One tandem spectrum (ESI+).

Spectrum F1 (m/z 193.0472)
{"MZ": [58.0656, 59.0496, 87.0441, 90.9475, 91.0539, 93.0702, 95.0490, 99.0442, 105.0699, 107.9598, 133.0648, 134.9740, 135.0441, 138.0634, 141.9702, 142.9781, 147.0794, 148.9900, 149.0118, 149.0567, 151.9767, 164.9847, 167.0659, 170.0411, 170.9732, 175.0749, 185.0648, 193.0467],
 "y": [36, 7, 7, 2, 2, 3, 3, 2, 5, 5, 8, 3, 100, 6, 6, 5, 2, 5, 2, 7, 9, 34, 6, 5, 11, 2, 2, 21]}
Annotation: Composition C8H10NaO4+; not identified further. This ion alone may not settle the call. Estimated probability 0.96. tR 1.0 min.
Peaks: 59.0496 C3H7O+; 87.0441 C4H7O2+; 135.0441 C8H7O2+ loss of H3NaO2; 149.0567 C7H10NaO2+ loss of CO2; 193.0467 C8H10NaO4+ (precursor)

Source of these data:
Species: Homo sapiens
Mass spectrometer: Q Exactive
Extract: ethanol-water (9:1)
Time: day 7
Material: feces
Method: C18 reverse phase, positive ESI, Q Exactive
